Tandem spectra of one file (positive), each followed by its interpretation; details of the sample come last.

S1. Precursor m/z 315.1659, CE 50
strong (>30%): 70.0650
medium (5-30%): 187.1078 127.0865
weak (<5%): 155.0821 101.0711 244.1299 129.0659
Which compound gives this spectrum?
Ion C13H23N4O5+, likely [M+H]+ of C13H22N4O5; structure open. Class: Polypeptides. Retention 542 s.
Possible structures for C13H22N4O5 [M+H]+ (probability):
  CC(N)C(=O)NCC(=O)N1CCCC1C(=O)NC(C)C(=O)O (in silico), p=0.21
  not listed, p=0.79
Assigned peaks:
  187.1078 = C8H15N2O3+ (C5H8N2O2 lost)
  155.0821 = C7H11N2O2+ (C6H12N2O3 lost)
  127.0865 = C6H11N2O+ (C7H12N2O4 lost)
  70.0650 = C4H8N+

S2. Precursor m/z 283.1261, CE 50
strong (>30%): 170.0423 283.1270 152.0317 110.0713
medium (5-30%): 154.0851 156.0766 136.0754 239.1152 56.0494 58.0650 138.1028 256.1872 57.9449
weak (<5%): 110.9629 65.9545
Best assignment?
Ion C11H20N2NaO5+, likely [M+Na]+ of C11H20N2O5; structure open. Class: Carboxylic acids and derivatives. Retention 542 s.
Assigned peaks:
  283.1270 = precursor
  170.0423 = C5H9NNaO4+ (C6H11NO lost)
  152.0317 = C5H7NNaO3+ (C6H13NO2 lost)
  136.0754 = C8H10NO+ (C3H10NNaO4 lost)
  58.0650 = C3H8N+
  56.0494 = C3H6N+

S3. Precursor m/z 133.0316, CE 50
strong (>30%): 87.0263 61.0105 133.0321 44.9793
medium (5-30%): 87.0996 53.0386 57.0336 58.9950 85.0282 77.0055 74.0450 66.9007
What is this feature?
Composition C5H9O2S+; not identified further. Retention 543 s.
Assigned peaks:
  133.0321 = precursor
  87.0263 = C4H7S+ (CH2O2 lost)
  85.0282 = C4H5O2+ (CH4S lost)
  77.0055 = C2H5OS+ (C3H4O lost)
  61.0105 = C2H5S+ (C3H4O2 lost)
  58.9950 = C2H3S+ (C3H6O2 lost)
  57.0336 = C3H5O+ (C2H4OS lost)
  53.0386 = C4H5+ (CH4O2S lost)
  44.9793 = CHS+ (C4H8O2 lost)

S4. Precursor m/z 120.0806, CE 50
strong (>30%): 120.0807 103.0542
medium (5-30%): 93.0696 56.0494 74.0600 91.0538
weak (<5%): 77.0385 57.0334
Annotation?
Composition C8H10N+; not identified further. May be an in-source fragment. Retention 543 s.
Assigned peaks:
  120.0807 = precursor
  103.0542 = C8H7+ (NH3 lost)
  93.0696 = C7H9+ (HCN lost)
  91.0538 = C7H7+ (CH3N lost)
  77.0385 = C6H5+ (C2H5N lost)
  56.0494 = C3H6N+ (C5H4 lost)

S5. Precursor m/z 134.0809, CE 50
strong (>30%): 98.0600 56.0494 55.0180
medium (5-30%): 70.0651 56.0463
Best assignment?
Ion C5H12NO3+, likely [M+H]+ of C5H11NO3; structure open. Retention 543 s.
Possible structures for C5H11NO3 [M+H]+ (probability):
  5-amino-5-hydroxypentanoic acid, NC(O)CCCC(=O)O, p=0.37
  1-[(2R,3S)-3-hydroxyazetidin-2-yl]ethane-1,2-diol, OCC(O)C1NCC1O, p=0.05
  not listed, p=0.58
Assigned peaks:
  98.0600 = C5H8NO+ (2 H2O lost)
  70.0651 = C4H8N+ (CH2O2 + H2O lost)
  56.0494 = C3H6N+ (C2H6O3 lost)
  55.0180 = C3H3O+ (C2H9NO2 lost)

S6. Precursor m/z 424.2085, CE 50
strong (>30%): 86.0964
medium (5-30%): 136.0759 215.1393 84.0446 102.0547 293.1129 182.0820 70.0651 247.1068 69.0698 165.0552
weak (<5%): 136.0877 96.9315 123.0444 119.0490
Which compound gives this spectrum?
Ion C20H30N3O7+, likely [M+H]+ of C20H29N3O7; structure open. Class: Polypeptides. Retention 543 s.
Possible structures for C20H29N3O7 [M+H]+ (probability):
  Ile-Glu-Tyr, CCC(C)C(N)C(=O)NC(CCC(=O)O)C(=O)NC(Cc1ccc(O)cc1)C(=O)O, p=0.53
  Leu-Glu-Tyr, CC(C)CC(N)C(=O)NC(CCC(=O)O)C(=O)NC(Cc1ccc(O)cc1)C(=O)O, p=0.05
  not listed, p=0.42
Assigned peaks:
  293.1129 = C14H17N2O5+ (C6H13NO2 lost)
  247.1068 = C13H15N2O3+ (C7H15NO4 lost)
  215.1393 = C10H19N2O3+
  182.0820 = C9H12NO3+
  165.0552 = C9H9O3+
  136.0877 = C7H10N3+
  136.0759 = C8H10NO+
  102.0547 = C4H8NO2+
  86.0964 = C5H12N+
  84.0446 = C4H6NO+
  70.0651 = C4H8N+
  69.0698 = C5H9+

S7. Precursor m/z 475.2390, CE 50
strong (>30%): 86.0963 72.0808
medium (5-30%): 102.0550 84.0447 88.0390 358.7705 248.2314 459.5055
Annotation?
Ion C20H35N4O9+, likely [M+H]+ of C20H34N4O9; structure open. Class: Polypeptides. Retention 543 s.
Assigned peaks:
  102.0550 = C4H8NO2+
  88.0390 = C3H6NO2+
  86.0963 = C5H12N+
  84.0447 = C4H6NO+
  72.0808 = C4H10N+

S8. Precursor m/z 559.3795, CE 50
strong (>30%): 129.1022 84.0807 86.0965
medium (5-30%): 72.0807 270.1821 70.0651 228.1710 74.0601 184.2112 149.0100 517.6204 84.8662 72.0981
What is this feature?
Ion C26H51N6O7+, likely [M+H]+ of C26H50N6O7; structure open. Class: Carboxylic acids and derivatives. Retention 543 s.
Assigned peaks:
  228.1710 = C11H22N3O2+
  129.1022 = C6H13N2O+
  86.0965 = C5H12N+
  84.0807 = C5H10N+
  74.0601 = C3H8NO+
  72.0807 = C4H10N+
  70.0651 = C4H8N+

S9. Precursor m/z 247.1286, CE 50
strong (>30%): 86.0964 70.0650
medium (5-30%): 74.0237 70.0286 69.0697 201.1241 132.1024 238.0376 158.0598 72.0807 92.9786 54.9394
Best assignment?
Ion C10H19N2O5+, likely [M+H]+ of C10H18N2O5; structure open. Class: Carboxylic acids and derivatives. Retention 543 s.
Possible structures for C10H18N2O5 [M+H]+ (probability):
  Ile-Asp, CCC(C)C(N)C(=O)NC(CC(=O)O)C(=O)O, p=0.10
  Leu-Asp, CC(C)CC(N)C(=O)NC(CC(=O)O)C(=O)O, p=0.04
  beta-Aspartylleucine, CC(C)CC(NC(=O)CC(N)C(=O)O)C(=O)O, p=0.04
  not listed, p=0.82
Assigned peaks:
  201.1241 = C9H17N2O3+ (CH2O2 lost)
  158.0598 = C10H8NO+ (H11NO4 lost)
  132.1024 = C6H14NO2+ (C4H5NO3 lost)
  86.0964 = C5H12N+ (C5H7NO5 lost)
  74.0237 = C2H4NO2+ (C8H15NO3 lost)
  72.0807 = C4H10N+ (C6H9NO5 lost)
  70.0650 = C4H8N+ (C6H11NO5 lost)
  70.0286 = C3H4NO+ (C7H15NO4 lost)
  69.0697 = C5H9+ (C5H10N2O5 lost)

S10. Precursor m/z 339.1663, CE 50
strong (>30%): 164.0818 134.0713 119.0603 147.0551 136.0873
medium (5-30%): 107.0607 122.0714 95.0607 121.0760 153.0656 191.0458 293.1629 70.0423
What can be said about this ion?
Ion C15H23N4O5+, likely [M+H]+ of C15H22N4O5; structure open. Class: Carboxylic acids and derivatives. Retention 543 s.
Assigned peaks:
  191.0458 = C9H7N2O3+ (C6H16N2O2 lost)
  164.0818 = C8H10N3O+ (C7H13NO4 lost)
  153.0656 = C7H9N2O2+ (C8H14N2O3 lost)
  147.0551 = C8H7N2O+ (C7H16N2O4 lost)
  136.0873 = C7H10N3+
  134.0713 = C7H8N3+
  122.0714 = C6H8N3+
  121.0760 = C7H9N2+
  119.0603 = C7H7N2+
  107.0607 = C6H7N2+
  95.0607 = C5H7N2+

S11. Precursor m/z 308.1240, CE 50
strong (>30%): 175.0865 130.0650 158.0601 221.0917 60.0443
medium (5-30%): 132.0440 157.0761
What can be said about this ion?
Ion C14H18N3O5+, likely [M+H]+ of C14H17N3O5; structure open. Class: Carboxylic acids and derivatives. Retention 544 s.
Possible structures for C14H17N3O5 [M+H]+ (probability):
  NC(CO)C(=O)NC(CC1C(=O)Nc2ccccc21)C(=O)O (in silico), p=0.12
  NC(CC1C(=O)Nc2ccccc21)C(=O)NC(CO)C(=O)O (in silico), p=0.05
  not listed, p=0.83
Assigned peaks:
  221.0917 = C11H13N2O3+ (C3H5NO2 lost)
  175.0865 = C10H11N2O+ (C4H7NO4 lost)
  158.0601 = C10H8NO+ (C4H10N2O4 lost)
  157.0761 = C10H9N2+ (C4H9NO5 lost)
  132.0440 = C8H6NO+ (C6H12N2O4 lost)
  130.0650 = C9H8N+ (C5H10N2O5 lost)
  60.0443 = C2H6NO+

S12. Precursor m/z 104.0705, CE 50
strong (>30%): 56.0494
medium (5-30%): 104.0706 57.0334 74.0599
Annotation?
Composition C4H10NO2+; not identified further. Retention 544 s.
Assigned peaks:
  104.0706 = precursor
  74.0599 = C3H8NO+ (CH2O lost)
  57.0334 = C3H5O+ (CH5NO lost)
  56.0494 = C3H6N+ (CH4O2 lost)

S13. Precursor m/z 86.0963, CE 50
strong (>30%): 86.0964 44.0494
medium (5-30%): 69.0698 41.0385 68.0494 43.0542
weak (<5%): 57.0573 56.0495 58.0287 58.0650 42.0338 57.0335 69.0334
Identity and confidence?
Composition C5H12N+; not identified further. Retention 544 s.
Assigned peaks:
  86.0964 = precursor
  69.0698 = C5H9+ (NH3 lost)
  58.0650 = C3H8N+ (C2H4 lost)
  56.0495 = C3H6N+ (C2H6 lost)
  44.0494 = C2H6N+ (C3H6 lost)
  43.0542 = C3H7+ (C2H5N lost)
  42.0338 = C2H4N+ (C3H8 lost)
  41.0385 = C3H5+ (C2H7N lost)

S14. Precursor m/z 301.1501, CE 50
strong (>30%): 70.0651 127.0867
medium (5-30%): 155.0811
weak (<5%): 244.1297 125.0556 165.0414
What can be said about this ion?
Ion C12H21N4O5+, likely [M+H]+ of C12H20N4O5; structure open. Class: Polypeptides. Retention 545 s.
Possible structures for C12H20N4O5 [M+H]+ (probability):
  CC(NC(=O)C1CCCN1C(=O)CN)C(=O)NCC(=O)O (in silico), p=0.14
  not listed, p=0.86
Assigned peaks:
  244.1297 = C10H18N3O4+ (C2H3NO lost)
  155.0811 = C7H11N2O2+ (C5H10N2O3 lost)
  127.0867 = C6H11N2O+ (C6H10N2O4 lost)
  70.0651 = C4H8N+

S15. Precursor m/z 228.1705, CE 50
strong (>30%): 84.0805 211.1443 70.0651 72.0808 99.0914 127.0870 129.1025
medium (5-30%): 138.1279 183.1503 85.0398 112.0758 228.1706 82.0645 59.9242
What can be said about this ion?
Composition C11H22N3O2+; not identified further. Retention 545 s.
Assigned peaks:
  228.1706 = precursor
  211.1443 = C11H19N2O2+ (NH3 lost)
  138.1279 = C9H16N+ (C2H6N2O2 lost)
  129.1025 = C6H13N2O+ (C5H9NO lost)
  127.0870 = C6H11N2O+ (C5H11NO lost)
  112.0758 = C6H10NO+ (C5H12N2O lost)
  99.0914 = C5H11N2+ (C6H11NO2 lost)
  85.0398 = C3H5N2O+ (C8H17NO lost)
  84.0805 = C5H10N+ (C6H12N2O2 lost)
  82.0645 = C5H8N+ (C6H14N2O2 lost)
  72.0808 = C4H10N+ (C7H12N2O2 lost)
  70.0651 = C4H8N+ (C7H14N2O2 lost)

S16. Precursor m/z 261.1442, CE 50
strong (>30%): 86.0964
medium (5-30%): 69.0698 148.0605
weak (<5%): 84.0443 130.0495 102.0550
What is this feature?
Level 3: C11H20N2O5 | [M+H]+ | Leu-Glu or isomer | CC(C)CC(N)C(=O)NC(CCC(=O)O)C(=O)O Could also be Isoleucylglutamate (CCC(C)C(N)C(=O)NC(CCC(=O)O)C(=O)O). Belongs to Organic acids and derivatives / Carboxylic acids and derivatives. Retention 545 s.
Assigned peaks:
  148.0605 = C5H10NO4+ (C6H11NO lost)
  130.0495 = C5H8NO3+ (C6H13NO2 lost)
  102.0550 = C4H8NO2+ (C7H13NO3 lost)
  86.0964 = C5H12N+ (C6H9NO5 lost)
  84.0443 = C4H6NO+ (C7H15NO4 lost)
  69.0698 = C5H9+ (C6H12N2O5 lost)

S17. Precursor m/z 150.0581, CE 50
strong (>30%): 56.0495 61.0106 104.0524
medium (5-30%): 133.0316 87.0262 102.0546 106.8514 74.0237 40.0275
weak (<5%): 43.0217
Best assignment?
[M+H]+ of Methionine (C5H11NO2S); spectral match. CSCCC(N)C(=O)O. Class: Organic acids and derivatives / Carboxylic acids and derivatives. Retention 545 s.
Assigned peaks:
  133.0316 = C5H9O2S+ (NH3 lost)
  104.0524 = C4H10NS+ (CH2O2 lost)
  102.0546 = C4H8NO2+ (CH4S lost)
  87.0262 = C4H7S+ (CH5NO2 lost)
  74.0237 = C2H4NO2+ (C3H8S lost)
  61.0106 = C2H5S+ (C3H7NO2 lost)
  56.0495 = C3H6N+ (C2H6O2S lost)

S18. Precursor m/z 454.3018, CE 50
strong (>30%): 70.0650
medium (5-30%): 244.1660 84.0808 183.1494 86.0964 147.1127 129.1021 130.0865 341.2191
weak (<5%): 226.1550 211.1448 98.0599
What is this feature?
Ion C22H40N5O5+, likely [M+H]+ of C22H39N5O5; structure open. Class: Polypeptides. Retention 545 s.
Possible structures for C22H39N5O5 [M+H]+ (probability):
  CCC(C)C(N)C(=O)N1CCCC1C(=O)N1CCCC1C(=O)NC(CCCCN)C(=O)O (in silico), p=0.20
  not listed, p=0.80
Assigned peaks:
  244.1660 = C11H22N3O3+
  226.1550 = C11H20N3O2+
  183.1494 = C10H19N2O+
  147.1127 = C6H15N2O2+
  130.0865 = C6H12NO2+
  129.1021 = C6H13N2O+
  86.0964 = C5H12N+
  84.0808 = C5H10N+
  70.0650 = C4H8N+

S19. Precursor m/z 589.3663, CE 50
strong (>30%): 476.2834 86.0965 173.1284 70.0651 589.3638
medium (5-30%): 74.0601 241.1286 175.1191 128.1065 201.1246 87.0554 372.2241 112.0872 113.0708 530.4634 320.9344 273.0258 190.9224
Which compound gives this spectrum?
Ion C25H49N8O8+, likely [M+H]+ of C25H48N8O8; structure open. Class: Carboxylic acids and derivatives. Retention 545 s.
Assigned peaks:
  589.3638 = precursor
  476.2834 = C19H38N7O7+ (C6H11NO lost)
  372.2241 = C16H30N5O5+
  175.1191 = C6H15N4O2+
  173.1284 = C8H17N2O2+
  128.1065 = C7H14NO+
  113.0708 = C5H9N2O+
  112.0872 = C5H10N3+
  87.0554 = C3H7N2O+
  86.0965 = C5H12N+
  74.0601 = C3H8NO+
  70.0651 = C4H8N+

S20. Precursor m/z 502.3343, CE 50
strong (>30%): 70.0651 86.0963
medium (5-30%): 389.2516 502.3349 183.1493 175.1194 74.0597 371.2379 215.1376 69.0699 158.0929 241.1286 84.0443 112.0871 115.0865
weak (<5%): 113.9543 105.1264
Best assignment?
Ion C22H44N7O6+, likely [M+H]+ of C22H43N7O6; structure open. Retention 546 s.
Assigned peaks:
  502.3349 = precursor
  241.1286 = C10H17N4O3+
  183.1493 = C10H19N2O+
  175.1194 = C6H15N4O2+
  158.0929 = C6H12N3O2+
  115.0865 = C5H11N2O+
  112.0871 = C5H10N3+
  86.0963 = C5H12N+
  84.0443 = C4H6NO+
  74.0597 = C3H8NO+
  70.0651 = C4H8N+
  69.0699 = C5H9+

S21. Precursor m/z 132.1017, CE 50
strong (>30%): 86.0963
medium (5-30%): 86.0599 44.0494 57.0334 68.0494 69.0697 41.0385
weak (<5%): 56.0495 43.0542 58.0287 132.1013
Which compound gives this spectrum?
Level 3: C6H13NO2 | [M+H]+ | Leucine or isomer | CC(C)CC(N)C(=O)O Could also be Norleucine (CCCCC(N)C(=O)O). Belongs to Carboxylic acids and derivatives. Retention 546 s.
Assigned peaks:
  132.1013 = precursor
  86.0963 = C5H12N+ (CH2O2 lost)
  69.0697 = C5H9+ (CH5NO2 lost)
  44.0494 = C2H6N+ (C4H8O2 lost)
  43.0542 = C3H7+ (C3H7NO2 lost)
  41.0385 = C3H5+ (C3H9NO2 lost)

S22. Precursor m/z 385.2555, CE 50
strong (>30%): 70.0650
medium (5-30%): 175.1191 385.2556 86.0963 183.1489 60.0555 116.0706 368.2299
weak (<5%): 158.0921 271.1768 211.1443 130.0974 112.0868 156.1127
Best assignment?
Ion C17H33N6O4+, likely [M+H]+ of C17H32N6O4; structure open. Class: Polypeptides. Retention 546 s.
Possible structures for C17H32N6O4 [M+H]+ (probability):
  prolylisoleucylarginine, CCC(C)C(NC(=O)C1CCCN1)C(=O)NC(CCCN=C(N)N)C(=O)O, p=0.34
  Pro-Leu-Arg, CC(C)CC(NC(=O)C1CCCN1)C(=O)NC(CCCN=C(N)N)C(=O)O, p=0.05
  not listed, p=0.61
Assigned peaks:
  385.2556 = precursor
  368.2299 = C17H30N5O4+ (NH3 lost)
  183.1489 = C10H19N2O+
  175.1191 = C6H15N4O2+
  158.0921 = C6H12N3O2+
  116.0706 = C5H10NO2+
  86.0963 = C5H12N+
  70.0650 = C4H8N+

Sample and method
Sample origin: Escherichia coli
Acquired on: Thermo Orbitrap Exploris 240
Strain: clinical isolate
Time: 4 h
Material: culture supernatant
Dose: 4x MIC
Dataset: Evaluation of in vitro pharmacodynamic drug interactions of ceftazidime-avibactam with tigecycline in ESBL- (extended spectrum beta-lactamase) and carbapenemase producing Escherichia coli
